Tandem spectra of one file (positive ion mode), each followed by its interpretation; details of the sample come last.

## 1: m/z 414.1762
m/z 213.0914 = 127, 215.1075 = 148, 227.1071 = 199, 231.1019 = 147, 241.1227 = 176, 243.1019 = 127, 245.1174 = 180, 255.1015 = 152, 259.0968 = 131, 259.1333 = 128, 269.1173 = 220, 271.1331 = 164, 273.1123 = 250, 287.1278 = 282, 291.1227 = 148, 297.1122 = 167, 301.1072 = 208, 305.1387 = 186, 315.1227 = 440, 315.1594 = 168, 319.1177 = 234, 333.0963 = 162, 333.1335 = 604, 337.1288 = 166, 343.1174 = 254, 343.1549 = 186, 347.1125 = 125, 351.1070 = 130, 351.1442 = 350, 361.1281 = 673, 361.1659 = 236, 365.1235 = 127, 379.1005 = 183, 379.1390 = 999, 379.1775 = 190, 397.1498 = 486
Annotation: Ion C19H28NO9+, likely [M+NH4]+ of C19H24O9; structure open. tR 254 s.
Peak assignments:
m/z 397.1498 C19H25O9+ (loss of NH3)
m/z 379.1390 C19H23O8+ (loss of H2O + NH3)
m/z 365.1235 C18H21O8+ (loss of CH7NO)
m/z 361.1281 C19H21O7+ (loss of 2 H2O + NH3)
m/z 351.1442 C18H23O7+ (loss of CH5NO2)
m/z 351.1070 C17H19O8+ (loss of C2H9NO)
m/z 347.1125 C18H19O7+ (loss of CH9NO2)
m/z 343.1174 C19H19O6+ (loss of H9NO3)
m/z 337.1288 C17H21O7+ (loss of C2H7NO2)
m/z 333.1335 C18H21O6+ (loss of CH7NO3)
m/z 333.0963 C17H17O7+ (loss of C2H11NO2)
m/z 319.1177 C17H19O6+ (loss of C2H9NO3)
m/z 315.1227 C18H19O5+ (loss of CH9NO4)
m/z 305.1387 C17H21O5+
m/z 301.1072 C17H17O5+
m/z 297.1122 C18H17O4+
m/z 291.1227 C16H19O5+
m/z 287.1278 C17H19O4+
m/z 273.1123 C16H17O4+
m/z 271.1331 C17H19O3+
m/z 269.1173 C17H17O3+
m/z 259.1333 C16H19O3+
m/z 255.1015 C16H15O3+
m/z 245.1174 C15H17O3+
m/z 241.1227 C16H17O2+
m/z 231.1019 C14H15O3+
m/z 227.1071 C15H15O2+
m/z 215.1075 C14H15O2+
m/z 213.0914 C14H13O2+

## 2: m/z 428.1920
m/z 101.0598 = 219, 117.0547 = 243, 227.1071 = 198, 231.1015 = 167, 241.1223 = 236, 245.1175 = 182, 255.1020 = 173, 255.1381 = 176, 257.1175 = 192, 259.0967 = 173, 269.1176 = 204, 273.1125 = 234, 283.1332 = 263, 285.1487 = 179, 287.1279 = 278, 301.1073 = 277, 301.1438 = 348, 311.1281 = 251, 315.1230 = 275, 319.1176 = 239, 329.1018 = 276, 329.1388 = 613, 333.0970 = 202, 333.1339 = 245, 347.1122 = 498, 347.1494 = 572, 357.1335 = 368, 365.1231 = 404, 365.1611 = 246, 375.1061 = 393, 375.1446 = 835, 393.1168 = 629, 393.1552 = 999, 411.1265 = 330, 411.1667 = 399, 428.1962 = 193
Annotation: Ion C20H30NO9+, likely [M+NH4]+ of C20H26O9; structure open. tR 254 s.
Peak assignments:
m/z 428.1962 C20H30NO9+ (precursor)
m/z 411.1667 C20H27O9+ (loss of NH3)
m/z 393.1552 C20H25O8+ (loss of H2O + NH3)
m/z 375.1446 C20H23O7+ (loss of 2 H2O + NH3)
m/z 365.1231 C18H21O8+ (loss of C2H9NO)
m/z 357.1335 C20H21O6+ (loss of H9NO3)
m/z 347.1494 C19H23O6+ (loss of CH7NO3)
m/z 347.1122 C18H19O7+ (loss of C2H11NO2)
m/z 333.1339 C18H21O6+ (loss of C2H9NO3)
m/z 333.0970 C17H17O7+ (loss of C3H13NO2)
m/z 329.1388 C19H21O5+ (loss of CH9NO4)
m/z 329.1018 C18H17O6+ (loss of C2H13NO3)
m/z 319.1176 C17H19O6+
m/z 315.1230 C18H19O5+
m/z 311.1281 C19H19O4+
m/z 301.1438 C18H21O4+
m/z 301.1073 C17H17O5+
m/z 287.1279 C17H19O4+
m/z 285.1487 C18H21O3+
m/z 283.1332 C18H19O3+
m/z 269.1176 C17H17O3+
m/z 255.1381 C17H19O2+
m/z 245.1175 C15H17O3+
m/z 231.1015 C14H15O3+
m/z 227.1071 C15H15O2+
m/z 117.0547 C5H9O3+
m/z 101.0598 C5H9O2+

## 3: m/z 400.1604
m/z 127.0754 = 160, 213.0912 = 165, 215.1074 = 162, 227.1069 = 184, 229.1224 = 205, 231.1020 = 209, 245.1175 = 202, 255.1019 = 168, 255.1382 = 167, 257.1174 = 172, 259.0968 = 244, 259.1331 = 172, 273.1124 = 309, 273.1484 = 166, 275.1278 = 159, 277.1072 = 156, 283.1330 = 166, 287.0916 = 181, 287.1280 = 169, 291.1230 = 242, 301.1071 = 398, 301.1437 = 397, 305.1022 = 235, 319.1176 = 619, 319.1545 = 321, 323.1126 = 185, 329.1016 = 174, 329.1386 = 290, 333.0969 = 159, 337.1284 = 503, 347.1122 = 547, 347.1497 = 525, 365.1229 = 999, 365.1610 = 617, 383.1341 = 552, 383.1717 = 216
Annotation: Ion C18H26NO9+, likely [M+NH4]+ of C18H22O9; structure open. tR 256 s.
Peak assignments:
m/z 383.1341 C18H23O9+ (loss of NH3)
m/z 365.1229 C18H21O8+ (loss of H2O + NH3)
m/z 347.1122 C18H19O7+ (loss of 2 H2O + NH3)
m/z 337.1284 C17H21O7+ (loss of CH5NO2)
m/z 333.0969 C17H17O7+ (loss of CH9NO2)
m/z 329.1016 C18H17O6+ (loss of H9NO3)
m/z 323.1126 C16H19O7+ (loss of C2H7NO2)
m/z 319.1176 C17H19O6+ (loss of CH7NO3)
m/z 305.1022 C16H17O6+ (loss of C2H9NO3)
m/z 301.1071 C17H17O5+ (loss of CH9NO4)
m/z 291.1230 C16H19O5+
m/z 287.1280 C17H19O4+
m/z 287.0916 C16H15O5+
m/z 277.1072 C15H17O5+
m/z 275.1278 C16H19O4+
m/z 273.1484 C17H21O3+
m/z 273.1124 C16H17O4+
m/z 259.1331 C16H19O3+
m/z 259.0968 C15H15O4+
m/z 257.1174 C16H17O3+
m/z 255.1382 C17H19O2+
m/z 255.1019 C16H15O3+
m/z 245.1175 C15H17O3+
m/z 231.1020 C14H15O3+
m/z 229.1224 C15H17O2+
m/z 227.1069 C15H15O2+
m/z 215.1074 C14H15O2+
m/z 213.0912 C14H13O2+
m/z 127.0754 C7H11O2+

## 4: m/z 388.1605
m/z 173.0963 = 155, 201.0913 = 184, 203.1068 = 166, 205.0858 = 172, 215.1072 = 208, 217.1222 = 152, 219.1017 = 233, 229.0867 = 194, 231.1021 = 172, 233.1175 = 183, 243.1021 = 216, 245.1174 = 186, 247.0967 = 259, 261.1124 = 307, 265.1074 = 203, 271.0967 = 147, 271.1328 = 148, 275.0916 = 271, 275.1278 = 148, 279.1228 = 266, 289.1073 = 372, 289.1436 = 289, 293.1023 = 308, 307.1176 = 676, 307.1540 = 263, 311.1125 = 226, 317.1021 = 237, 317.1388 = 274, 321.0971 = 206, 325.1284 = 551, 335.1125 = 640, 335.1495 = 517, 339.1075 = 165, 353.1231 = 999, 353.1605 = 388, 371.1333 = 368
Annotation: Ion C17H26NO9+, likely [M+NH4]+ of C17H22O9; structure open. Likely class: Prenol lipids. tR 256 s.
Peak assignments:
m/z 371.1333 C17H23O9+ (loss of NH3)
m/z 353.1231 C17H21O8+ (loss of H2O + NH3)
m/z 339.1075 C16H19O8+ (loss of CH7NO)
m/z 335.1125 C17H19O7+ (loss of 2 H2O + NH3)
m/z 325.1284 C16H21O7+ (loss of CH5NO2)
m/z 321.0971 C16H17O7+ (loss of CH9NO2)
m/z 317.1021 C17H17O6+ (loss of H9NO3)
m/z 311.1125 C15H19O7+ (loss of C2H7NO2)
m/z 307.1176 C16H19O6+ (loss of CH7NO3)
m/z 293.1023 C15H17O6+ (loss of C2H9NO3)
m/z 289.1073 C16H17O5+ (loss of CH9NO4)
m/z 279.1228 C15H19O5+
m/z 275.1278 C16H19O4+
m/z 275.0916 C15H15O5+
m/z 271.0967 C16H15O4+
m/z 265.1074 C14H17O5+
m/z 261.1124 C15H17O4+
m/z 247.0967 C14H15O4+
m/z 245.1174 C15H17O3+
m/z 243.1021 C15H15O3+
m/z 233.1175 C14H17O3+
m/z 231.1021 C14H15O3+
m/z 229.0867 C14H13O3+
m/z 219.1017 C13H15O3+
m/z 217.1222 C14H17O2+
m/z 215.1072 C14H15O2+
m/z 205.0858 C12H13O3+
m/z 203.1068 C13H15O2+
m/z 201.0913 C13H13O2+
m/z 173.0963 C12H13O+

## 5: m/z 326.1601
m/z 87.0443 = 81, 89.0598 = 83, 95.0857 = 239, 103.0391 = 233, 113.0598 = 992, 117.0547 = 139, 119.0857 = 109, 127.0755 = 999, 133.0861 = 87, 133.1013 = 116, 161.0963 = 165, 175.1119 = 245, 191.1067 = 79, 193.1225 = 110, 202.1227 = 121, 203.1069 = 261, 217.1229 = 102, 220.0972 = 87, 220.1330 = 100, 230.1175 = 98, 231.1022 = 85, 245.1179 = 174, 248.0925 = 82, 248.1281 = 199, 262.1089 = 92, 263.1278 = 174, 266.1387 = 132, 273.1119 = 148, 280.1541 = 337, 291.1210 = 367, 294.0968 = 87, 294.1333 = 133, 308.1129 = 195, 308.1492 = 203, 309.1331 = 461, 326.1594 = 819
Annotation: The ion is C16H24NO6+. tR 257 s.
Peak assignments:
m/z 326.1594 C16H24NO6+ (precursor)
m/z 309.1331 C16H21O6+ (loss of NH3)
m/z 308.1492 C16H22NO5+ (loss of H2O)
m/z 294.1333 C15H20NO5+ (loss of CH4O)
m/z 280.1541 C15H22NO4+ (loss of CH2O2)
m/z 273.1119 C16H17O4+ (loss of 2 H2O + NH3)
m/z 266.1387 C14H20NO4+ (loss of C2H4O2)
m/z 263.1278 C15H19O4+ (loss of CH5NO2)
m/z 248.1281 C14H18NO3+ (loss of C2H6O3)
m/z 248.0925 C13H14NO4+ (loss of C3H10O2)
m/z 245.1179 C15H17O3+ (loss of CH7NO3)
m/z 231.1022 C14H15O3+ (loss of C2H9NO3)
m/z 230.1175 C14H16NO2+ (loss of C2H8O4)
m/z 220.1330 C13H18NO2+
m/z 220.0972 C12H14NO3+
m/z 217.1229 C14H17O2+
m/z 203.1069 C13H15O2+
m/z 202.1227 C13H16NO+
m/z 193.1225 C12H17O2+
m/z 191.1067 C12H15O2+
m/z 175.1119 C12H15O+
m/z 161.0963 C11H13O+
m/z 133.1013 C10H13+
m/z 133.0861 C6H13O3+
m/z 127.0755 C7H11O2+
m/z 119.0857 C9H11+
m/z 117.0547 C5H9O3+
m/z 113.0598 C6H9O2+
m/z 103.0391 C4H7O3+
m/z 95.0857 C7H11+
m/z 89.0598 C4H9O2+
m/z 87.0443 C4H7O2+

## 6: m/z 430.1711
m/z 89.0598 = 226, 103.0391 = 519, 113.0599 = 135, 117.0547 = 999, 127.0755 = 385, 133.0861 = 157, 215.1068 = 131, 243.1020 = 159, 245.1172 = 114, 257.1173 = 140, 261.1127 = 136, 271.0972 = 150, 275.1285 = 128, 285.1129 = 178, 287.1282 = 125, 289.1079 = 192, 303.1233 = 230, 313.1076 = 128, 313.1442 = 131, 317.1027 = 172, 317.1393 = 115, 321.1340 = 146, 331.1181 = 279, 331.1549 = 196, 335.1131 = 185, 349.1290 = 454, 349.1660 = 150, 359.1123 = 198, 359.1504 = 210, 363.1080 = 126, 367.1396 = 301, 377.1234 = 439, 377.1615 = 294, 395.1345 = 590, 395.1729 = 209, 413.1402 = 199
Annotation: Ion C19H28NO10+, likely [M+NH4]+ of C19H24O10; structure open. tR 257 s.
Peak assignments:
m/z 395.1345 C19H23O9+ (loss of H2O + NH3)
m/z 377.1234 C19H21O8+ (loss of 2 H2O + NH3)
m/z 367.1396 C18H23O8+ (loss of CH5NO2)
m/z 363.1080 C18H19O8+ (loss of CH9NO2)
m/z 359.1123 C19H19O7+ (loss of H9NO3)
m/z 349.1290 C18H21O7+ (loss of CH7NO3)
m/z 335.1131 C17H19O7+ (loss of C2H9NO3)
m/z 331.1181 C18H19O6+ (loss of CH9NO4)
m/z 321.1340 C17H21O6+
m/z 317.1393 C18H21O5+
m/z 317.1027 C17H17O6+
m/z 313.1076 C18H17O5+
m/z 303.1233 C17H19O5+
m/z 289.1079 C16H17O5+
m/z 287.1282 C17H19O4+
m/z 285.1129 C17H17O4+
m/z 275.1285 C16H19O4+
m/z 271.0972 C16H15O4+
m/z 261.1127 C15H17O4+
m/z 257.1173 C16H17O3+
m/z 245.1172 C15H17O3+
m/z 215.1068 C14H15O2+
m/z 133.0861 C6H13O3+
m/z 127.0755 C7H11O2+
m/z 117.0547 C5H9O3+
m/z 113.0599 C6H9O2+
m/z 103.0391 C4H7O3+
m/z 89.0598 C4H9O2+

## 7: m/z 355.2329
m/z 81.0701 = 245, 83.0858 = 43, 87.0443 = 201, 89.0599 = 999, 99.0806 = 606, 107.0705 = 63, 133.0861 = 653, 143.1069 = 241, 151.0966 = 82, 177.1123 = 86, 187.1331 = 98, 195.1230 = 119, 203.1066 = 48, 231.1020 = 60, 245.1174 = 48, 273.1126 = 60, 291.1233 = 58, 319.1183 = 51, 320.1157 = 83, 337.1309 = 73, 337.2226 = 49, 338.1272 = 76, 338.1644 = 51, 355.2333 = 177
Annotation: Ion C16H35O8+, likely [M+H]+ of C16H34O8; structure open. tR 257 s.
Peak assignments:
m/z 355.2333 C16H35O8+ (precursor)
m/z 337.2226 C16H33O7+ (loss of H2O)
m/z 195.1230 C8H19O5+
m/z 187.1331 C10H19O3+
m/z 177.1123 C8H17O4+
m/z 151.0966 C6H15O4+
m/z 143.1069 C8H15O2+
m/z 133.0861 C6H13O3+
m/z 107.0705 C4H11O3+
m/z 99.0806 C6H11O+
m/z 89.0599 C4H9O2+
m/z 87.0443 C4H7O2+
m/z 83.0858 C6H11+
m/z 81.0701 C6H9+

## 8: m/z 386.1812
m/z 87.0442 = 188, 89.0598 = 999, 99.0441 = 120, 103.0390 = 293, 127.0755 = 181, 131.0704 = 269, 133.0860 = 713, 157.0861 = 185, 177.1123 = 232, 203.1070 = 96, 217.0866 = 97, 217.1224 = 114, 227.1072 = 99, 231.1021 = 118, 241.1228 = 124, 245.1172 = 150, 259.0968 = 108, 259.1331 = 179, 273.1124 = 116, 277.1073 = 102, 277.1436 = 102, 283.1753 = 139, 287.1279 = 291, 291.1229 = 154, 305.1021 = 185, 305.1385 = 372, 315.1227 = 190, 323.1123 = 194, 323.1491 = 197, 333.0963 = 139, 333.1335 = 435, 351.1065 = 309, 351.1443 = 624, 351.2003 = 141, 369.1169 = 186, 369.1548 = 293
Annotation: Ion C18H28NO8+, likely [M+NH4]+ of C18H24O8; structure open. tR 257 s.
Peak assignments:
m/z 369.1548 C18H25O8+ (loss of NH3)
m/z 351.1443 C18H23O7+ (loss of H2O + NH3)
m/z 333.1335 C18H21O6+ (loss of 2 H2O + NH3)
m/z 323.1491 C17H23O6+ (loss of CH5NO2)
m/z 323.1123 C16H19O7+ (loss of C2H9NO)
m/z 315.1227 C18H19O5+ (loss of H9NO3)
m/z 305.1385 C17H21O5+ (loss of CH7NO3)
m/z 305.1021 C16H17O6+ (loss of C2H11NO2)
m/z 291.1229 C16H19O5+ (loss of C2H9NO3)
m/z 287.1279 C17H19O4+ (loss of CH9NO4)
m/z 277.1436 C16H21O4+
m/z 277.1073 C15H17O5+
m/z 273.1124 C16H17O4+
m/z 259.1331 C16H19O3+
m/z 259.0968 C15H15O4+
m/z 245.1172 C15H17O3+
m/z 241.1228 C16H17O2+
m/z 227.1072 C15H15O2+
m/z 217.1224 C14H17O2+
m/z 203.1070 C13H15O2+
m/z 177.1123 C8H17O4+
m/z 157.0861 C8H13O3+
m/z 133.0860 C6H13O3+
m/z 131.0704 C6H11O3+
m/z 127.0755 C7H11O2+
m/z 103.0390 C4H7O3+
m/z 99.0441 C5H7O2+
m/z 89.0598 C4H9O2+
m/z 87.0442 C4H7O2+

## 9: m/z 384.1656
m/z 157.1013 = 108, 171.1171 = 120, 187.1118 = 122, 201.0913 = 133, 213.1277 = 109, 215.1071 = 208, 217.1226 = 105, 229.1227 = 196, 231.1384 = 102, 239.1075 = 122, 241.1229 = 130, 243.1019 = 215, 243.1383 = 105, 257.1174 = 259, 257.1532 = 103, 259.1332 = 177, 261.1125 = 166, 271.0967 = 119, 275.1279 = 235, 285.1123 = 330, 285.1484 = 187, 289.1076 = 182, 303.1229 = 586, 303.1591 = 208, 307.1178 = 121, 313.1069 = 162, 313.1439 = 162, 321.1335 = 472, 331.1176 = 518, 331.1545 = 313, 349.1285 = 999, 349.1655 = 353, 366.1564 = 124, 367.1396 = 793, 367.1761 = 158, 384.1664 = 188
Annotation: The ion is C18H26NO8+. tR 257 s.
Peak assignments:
m/z 384.1664 C18H26NO8+ (precursor)
m/z 367.1396 C18H23O8+ (loss of NH3)
m/z 349.1285 C18H21O7+ (loss of H2O + NH3)
m/z 331.1176 C18H19O6+ (loss of 2 H2O + NH3)
m/z 321.1335 C17H21O6+ (loss of CH5NO2)
m/z 313.1069 C18H17O5+ (loss of H9NO3)
m/z 307.1178 C16H19O6+ (loss of C2H7NO2)
m/z 303.1229 C17H19O5+ (loss of CH7NO3)
m/z 289.1076 C16H17O5+ (loss of C2H9NO3)
m/z 285.1123 C17H17O4+ (loss of CH9NO4)
m/z 275.1279 C16H19O4+
m/z 271.0967 C16H15O4+
m/z 261.1125 C15H17O4+
m/z 259.1332 C16H19O3+
m/z 257.1532 C17H21O2+
m/z 257.1174 C16H17O3+
m/z 243.1383 C16H19O2+
m/z 243.1019 C15H15O3+
m/z 241.1229 C16H17O2+
m/z 239.1075 C16H15O2+
m/z 231.1384 C15H19O2+
m/z 229.1227 C15H17O2+
m/z 217.1226 C14H17O2+
m/z 215.1071 C14H15O2+
m/z 213.1277 C15H17O+
m/z 201.0913 C13H13O2+
m/z 187.1118 C13H15O+
m/z 171.1171 C13H15+
m/z 157.1013 C12H13+

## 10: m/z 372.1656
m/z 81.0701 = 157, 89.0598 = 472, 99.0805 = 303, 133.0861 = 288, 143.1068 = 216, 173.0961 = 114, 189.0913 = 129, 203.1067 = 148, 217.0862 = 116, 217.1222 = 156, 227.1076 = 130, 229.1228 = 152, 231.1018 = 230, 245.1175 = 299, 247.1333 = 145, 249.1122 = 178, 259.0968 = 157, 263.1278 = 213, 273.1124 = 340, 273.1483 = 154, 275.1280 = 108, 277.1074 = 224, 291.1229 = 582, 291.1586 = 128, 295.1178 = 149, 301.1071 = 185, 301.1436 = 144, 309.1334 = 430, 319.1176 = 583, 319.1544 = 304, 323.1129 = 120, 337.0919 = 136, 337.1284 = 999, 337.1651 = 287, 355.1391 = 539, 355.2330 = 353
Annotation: Ion C17H26NO8+, likely [M+NH4]+ of C17H22O8; structure open. tR 258 s.
Peak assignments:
m/z 355.1391 C17H23O8+ (loss of NH3)
m/z 337.1284 C17H21O7+ (loss of H2O + NH3)
m/z 323.1129 C16H19O7+ (loss of CH7NO)
m/z 319.1176 C17H19O6+ (loss of 2 H2O + NH3)
m/z 309.1334 C16H21O6+ (loss of CH5NO2)
m/z 301.1071 C17H17O5+ (loss of H9NO3)
m/z 295.1178 C15H19O6+ (loss of C2H7NO2)
m/z 291.1229 C16H19O5+ (loss of CH7NO3)
m/z 277.1074 C15H17O5+ (loss of C2H9NO3)
m/z 275.1280 C16H19O4+ (loss of CH7NO4)
m/z 273.1124 C16H17O4+ (loss of CH9NO4)
m/z 263.1278 C15H19O4+
m/z 259.0968 C15H15O4+
m/z 249.1122 C14H17O4+
m/z 247.1333 C15H19O3+
m/z 245.1175 C15H17O3+
m/z 231.1018 C14H15O3+
m/z 229.1228 C15H17O2+
m/z 227.1076 C15H15O2+
m/z 217.1222 C14H17O2+
m/z 203.1067 C13H15O2+
m/z 189.0913 C12H13O2+
m/z 173.0961 C12H13O+
m/z 143.1068 C8H15O2+
m/z 133.0861 C6H13O3+
m/z 99.0805 C6H11O+
m/z 89.0598 C4H9O2+
m/z 81.0701 C6H9+

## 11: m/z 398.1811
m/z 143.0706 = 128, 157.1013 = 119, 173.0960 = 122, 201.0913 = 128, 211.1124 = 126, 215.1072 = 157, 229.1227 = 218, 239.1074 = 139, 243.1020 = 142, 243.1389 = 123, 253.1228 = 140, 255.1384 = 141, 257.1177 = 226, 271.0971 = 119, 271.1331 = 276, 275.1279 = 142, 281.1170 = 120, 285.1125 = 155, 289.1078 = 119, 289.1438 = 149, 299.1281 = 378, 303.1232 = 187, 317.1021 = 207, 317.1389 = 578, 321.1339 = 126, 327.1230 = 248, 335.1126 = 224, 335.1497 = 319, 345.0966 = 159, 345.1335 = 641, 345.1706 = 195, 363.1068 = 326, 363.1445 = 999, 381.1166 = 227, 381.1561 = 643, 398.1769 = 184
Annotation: Ion C19H28NO8+, likely [M+NH4]+ of C19H24O8; structure open. tR 258 s.
Peak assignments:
m/z 398.1769 C19H28NO8+ (precursor)
m/z 363.1445 C19H23O7+ (loss of H2O + NH3)
m/z 345.1335 C19H21O6+ (loss of 2 H2O + NH3)
m/z 335.1497 C18H23O6+ (loss of CH5NO2)
m/z 335.1126 C17H19O7+ (loss of C2H9NO)
m/z 327.1230 C19H19O5+ (loss of H9NO3)
m/z 321.1339 C17H21O6+ (loss of C2H7NO2)
m/z 317.1389 C18H21O5+ (loss of CH7NO3)
m/z 317.1021 C17H17O6+ (loss of C2H11NO2)
m/z 303.1232 C17H19O5+ (loss of C2H9NO3)
m/z 299.1281 C18H19O4+ (loss of CH9NO4)
m/z 289.1438 C17H21O4+
m/z 289.1078 C16H17O5+
m/z 285.1125 C17H17O4+
m/z 281.1170 C18H17O3+
m/z 275.1279 C16H19O4+
m/z 271.1331 C17H19O3+
m/z 271.0971 C16H15O4+
m/z 257.1177 C16H17O3+
m/z 255.1384 C17H19O2+
m/z 253.1228 C17H17O2+
m/z 243.1389 C16H19O2+
m/z 239.1074 C16H15O2+
m/z 229.1227 C15H17O2+
m/z 215.1072 C14H15O2+
m/z 211.1124 C15H15O+
m/z 201.0913 C13H13O2+
m/z 173.0960 C12H13O+
m/z 157.1013 C12H13+
m/z 143.0706 C7H11O3+

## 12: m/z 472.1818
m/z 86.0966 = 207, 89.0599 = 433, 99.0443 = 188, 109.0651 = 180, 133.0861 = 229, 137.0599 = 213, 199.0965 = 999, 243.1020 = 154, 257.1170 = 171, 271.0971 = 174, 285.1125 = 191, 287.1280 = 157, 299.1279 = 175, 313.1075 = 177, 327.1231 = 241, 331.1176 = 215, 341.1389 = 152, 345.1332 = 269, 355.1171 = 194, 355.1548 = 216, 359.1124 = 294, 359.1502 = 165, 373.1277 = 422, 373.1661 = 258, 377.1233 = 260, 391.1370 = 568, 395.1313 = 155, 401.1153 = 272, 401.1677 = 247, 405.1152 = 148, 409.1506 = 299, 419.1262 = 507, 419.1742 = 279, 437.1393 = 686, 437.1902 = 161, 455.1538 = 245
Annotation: The ion is C21H30NO11+. tR 258 s.
Peak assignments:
m/z 455.1538 C21H27O11+ (loss of NH3)
m/z 409.1506 C20H25O9+ (loss of CH5NO2)
m/z 401.1677 C18H27NO9+•
m/z 377.1233 C19H21O8+ (loss of C2H9NO3)
m/z 373.1277 C20H21O7+ (loss of CH9NO4)
m/z 359.1502 C20H23O6+
m/z 359.1124 C19H19O7+
m/z 355.1171 C20H19O6+
m/z 345.1332 C19H21O6+
m/z 341.1389 C20H21O5+
m/z 331.1176 C18H19O6+
m/z 327.1231 C19H19O5+
m/z 313.1075 C18H17O5+
m/z 299.1279 C18H19O4+
m/z 287.1280 C17H19O4+
m/z 257.1170 C16H17O3+
m/z 243.1020 C15H15O3+
m/z 199.0965 C10H15O4+
m/z 137.0599 C8H9O2+
m/z 133.0861 C6H13O3+
m/z 109.0651 C7H9O+
m/z 99.0443 C5H7O2+
m/z 89.0599 C4H9O2+

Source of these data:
Source given for the study: Ocean Environmental Samples
Mass spectrometer: Q Exactive
Method: Q Exactive
Study: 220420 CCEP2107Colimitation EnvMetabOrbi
